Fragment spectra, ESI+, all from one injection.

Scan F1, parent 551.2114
(287.100, 1.000) "C13H16N2NaO4+"
(288.104, 0.279)
(526.993, 0.119)
(270.073, 0.064) "C13H13NNaO4+"
(289.106, 0.047)
(115.958, 0.046)
(527.997, 0.029)
(393.253, 0.027)
(453.950, 0.025)
(313.146, 0.024)
Interpretation: Composition C26H32N4NaO8+; not identified further. Class: Carboxylic acids and derivatives. (p = 0.99). tR 1.8 min.

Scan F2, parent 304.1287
(130.066, 1.000) "C9H8N+"
(304.130, 0.279) "C15H18N3O4+ (precursor)"
(158.058, 0.131)
(287.102, 0.093) "C15H15N2O4+ (loss of NH3)"
(287.129, 0.086)
(148.080, 0.070)
(241.099, 0.061)
(129.069, 0.060) "C10H9+"
(286.114, 0.060)
(101.068, 0.059)
Interpretation: Ion C15H18N3O4+, likely [M+H]+ of C15H17N3O4; structure open. Class: Carboxylic acids and derivatives. (p = 0.94). tR 2.0 min.
Candidates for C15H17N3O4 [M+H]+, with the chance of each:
  indol-3-ylacetylglutamine, NC(=O)CCC(NC(=O)Cc1c[nH]c2ccccc12)C(=O)O 0.35
  other 0.65

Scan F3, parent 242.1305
(168.057, 1.000) "C9H11ClN+ (loss of C4H10O)"
(242.130, 0.784) "C13H21ClNO+ (precursor)"
(186.068, 0.326) "C9H13ClNO+ (loss of C4H8)"
(170.056, 0.124)
(115.054, 0.104) "C9H7+"
(169.060, 0.090)
(116.060, 0.073)
(198.184, 0.059)
(188.065, 0.046)
(187.063, 0.032)
Interpretation: [M+H]+ of C13H20ClNO: threo-Dihydrobupropion, CC(NC(C)(C)C)C(O)c1cccc(Cl)c1. Class: Benzene and substituted derivatives. (p = 0.93). tR 2.9 min.
Candidates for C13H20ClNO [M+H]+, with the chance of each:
  threo-Dihydrobupropion, CC(NC(C)(C)C)C(O)c1cccc(Cl)c1 0.93
  other 0.07

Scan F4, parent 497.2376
(303.194, 1.000) "C19H27O3+"
(257.190, 0.647) "C18H25O+"
(239.179, 0.443) "C18H23+"
(321.209, 0.373)
(285.185, 0.336) "C19H25O2+"
(304.202, 0.313) "C19H28O3+•"
(227.144, 0.251)
(258.193, 0.221)
(228.146, 0.199)
(357.072, 0.162)
Interpretation: Composition C25H37O10+; not identified further. (p = 0.95). tR 3.3 min.

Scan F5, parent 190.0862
(130.065, 1.000) "C9H8N+ (loss of C2H4O2)"
(131.069, 0.122)
(121.969, 0.103)
(171.079, 0.101)
(99.059, 0.089)
(165.986, 0.086)
(167.038, 0.084)
(118.073, 0.078)
(129.081, 0.078)
(115.959, 0.074)
Interpretation: Ion C11H12NO2+, likely [M+H]+ of C11H11NO2; structure open. (p = 0.90). tR 4.1 min.

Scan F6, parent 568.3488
(356.293, 1.000) "C24H38NO+"
(374.306, 0.341) "C24H40NO2+"
(392.317, 0.338)
(339.269, 0.326)
(357.295, 0.238)
(550.351, 0.175)
(393.324, 0.161) "C24H43NO3+•"
(532.331, 0.139)
(241.192, 0.128)
(322.265, 0.115) "C24H34+•"
Interpretation: Composition C30H50NO9+; not identified further. (p = 0.93). tR 4.9 min.
Candidates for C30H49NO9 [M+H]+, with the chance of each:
  CC(CCC(N)=O)C1CCC2C3CCC4CC(OC5OC(C(=O)O)C(O)C(O)C5O)CCC4(C)C3CC(O)C12C (in silico) 0.11
  other 0.89

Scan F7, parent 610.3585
(416.316, 1.000) "C26H42NO3+"
(417.322, 0.258)
(434.327, 0.234) "C26H44NO4+"
(341.284, 0.214) "C24H37O+"
(323.274, 0.122) "C24H35+"
(121.101, 0.075) "C9H13+"
(185.132, 0.073) "C14H17+"
(215.179, 0.073) "C16H23+"
(325.277, 0.058)
(173.125, 0.055)
Interpretation: Ion C32H52NO10+, likely [M+H]+ of C32H51NO10; structure open. Class: Steroids and steroid derivatives. (p = 0.92). tR 5.5 min.
Candidates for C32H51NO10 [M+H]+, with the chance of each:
  CC(CCC(=O)NCC(=O)O)C1CCC2C3CCC4CC(OC5OC(C(=O)O)C(O)C(O)C5O)CCC4(C)C3CCC12C 0.44
  CC(CCC(=O)NCC(=O)O)C1CCC2C3CCC4CC(OC(=O)C(O)C(O)C(O)C(O)C=O)CCC4(C)C3CCC12C (in silico) 0.04
  other 0.52

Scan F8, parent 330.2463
(313.218, 1.000) "C18H33O2S+ (loss of NH3)"
(330.244, 0.437) "C18H36NO2S+ (precursor)"
(193.194, 0.416) "C14H25+"
(97.101, 0.336) "C7H13+"
(235.205, 0.252) "C16H27O+ (loss of C2H9NOS)"
(217.199, 0.229) "C13H29S+"
(95.085, 0.158) "C7H11+"
(151.146, 0.137)
(314.226, 0.131)
(151.108, 0.125)
Interpretation: Tentative composition C18H36NO2S+. (p = 0.57). tR 6.3 min.

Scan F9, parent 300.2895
(282.278, 1.000) "C18H36NO+ (loss of H2O)"
(252.275, 0.127)
(211.200, 0.120)
(192.980, 0.116)
(110.095, 0.107)
(154.944, 0.102)
(128.116, 0.098)
(93.071, 0.096)
(149.011, 0.094)
(282.192, 0.091)
Interpretation: Composition C18H38NO2+; not identified further. (p = 1.00). tR 6.7 min.
Candidates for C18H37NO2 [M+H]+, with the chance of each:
  3-dehydro-sphinganine, CCCCCCCCCCCCCCCC(=O)C(N)CO 0.10
  other 0.90

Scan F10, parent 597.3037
(337.274, 1.000) "C21H37O3+"
(338.277, 0.289)
(155.010, 0.114) "C3H8O5P+"
(133.100, 0.077) "C10H13+"
(579.289, 0.060)
(263.235, 0.057)
(81.069, 0.054) "C6H9+"
(317.065, 0.046) "C16H13O7+"
(335.071, 0.043)
(261.037, 0.042) "C6H14O9P+"
Interpretation: Lipid LPI 18:2 (C27H49O12P, [M+H]+); chains and positions are not fixed. (p = 0.91). tR 6.9 min.

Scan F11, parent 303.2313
(303.232, 1.000) "C20H31O2+ (precursor)"
(91.054, 0.206) "C7H7+"
(285.222, 0.168) "C20H29O+ (loss of H2O)"
(301.143, 0.121)
(119.085, 0.115) "C9H11+"
(93.070, 0.107) "C7H9+"
(175.148, 0.093) "C13H19+"
(183.116, 0.090)
(117.069, 0.088) "C9H9+"
(205.117, 0.088)
Interpretation: Composition C20H31O2+; not identified further. (p = 1.00). tR 7.8 min.

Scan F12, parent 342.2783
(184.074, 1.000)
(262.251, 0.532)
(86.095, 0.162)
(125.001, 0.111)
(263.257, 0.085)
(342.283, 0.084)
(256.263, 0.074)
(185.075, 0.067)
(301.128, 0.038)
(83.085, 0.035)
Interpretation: Unassigned. tR 11.3 min.

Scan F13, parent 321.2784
(321.280, 1.000) "C21H37O2+ (precursor)"
(95.085, 0.647) "C7H11+"
(109.099, 0.230)
(135.116, 0.203) "C10H15+"
(81.069, 0.196) "C6H9+"
(271.244, 0.174)
(289.262, 0.157)
(191.146, 0.128)
(123.118, 0.124)
(159.117, 0.119) "C12H15+"
Interpretation: Composition C21H37O2+; not identified further. (p = 0.98). tR 11.4 min.

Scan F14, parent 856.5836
(184.073, 1.000)
(856.583, 0.892) "C48H84NNaO8P+ (precursor)"
(673.515, 0.381)
(305.980, 0.335)
(146.982, 0.306) "C2H5NaO4P+"
(124.999, 0.244)
(674.521, 0.225)
(283.993, 0.180) "C8H8NNaO7P+"
(86.096, 0.172) "C5H12N+"
(834.591, 0.172)
Interpretation: Composition C48H84NNaO8P+; not identified further. Class: Glycerophospholipids. This ion alone may not settle the call. (p = 0.96). tR 12.8 min.

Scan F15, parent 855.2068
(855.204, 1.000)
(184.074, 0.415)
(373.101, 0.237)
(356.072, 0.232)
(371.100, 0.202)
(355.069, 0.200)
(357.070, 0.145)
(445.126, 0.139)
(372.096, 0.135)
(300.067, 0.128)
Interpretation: No annotation. tR 13.3 min.

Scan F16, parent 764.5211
(184.073, 1.000) "C5H15NO4P+"
(761.591, 0.274)
(764.518, 0.200) "C43H75NO8P+ (precursor)"
(101.070, 0.167)
(185.080, 0.150) "C9H13O4+"
(760.581, 0.119)
(640.509, 0.088)
(760.648, 0.080)
(164.010, 0.055) "C4H7NO4P+"
(601.514, 0.053)
Interpretation: Ion C43H75NO8P+, likely [M+H]+ of C43H74NO8P; structure open. Class: Glycerophospholipids. (p = 0.90). tR 14.1 min.

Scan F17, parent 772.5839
(184.073, 1.000) "C5H15NO4P+"
(110.071, 0.409)
(772.580, 0.230) "C43H83NO8P+ (precursor)"
(768.586, 0.164)
(769.590, 0.111)
(125.000, 0.093) "C2H6O4P+"
(185.078, 0.076)
(113.071, 0.068)
(770.596, 0.060)
(86.098, 0.041)
Interpretation: Ion C43H83NO8P+, likely [M+H]+ of C43H82NO8P; structure open. Class: Glycerophospholipids. (p = 0.98). tR 14.5 min.

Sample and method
Organism: Homo sapiens
Instrument: maXis 4G
Preparation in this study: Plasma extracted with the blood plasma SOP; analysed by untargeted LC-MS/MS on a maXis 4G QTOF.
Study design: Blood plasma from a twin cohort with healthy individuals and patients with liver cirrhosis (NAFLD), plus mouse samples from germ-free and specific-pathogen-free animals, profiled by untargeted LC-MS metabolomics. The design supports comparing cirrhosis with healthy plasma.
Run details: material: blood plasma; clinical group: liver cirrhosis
Dataset: Nobel twin study blood plasma
Keywords: blood, serum, twins, NAFLD, Cirrhosis
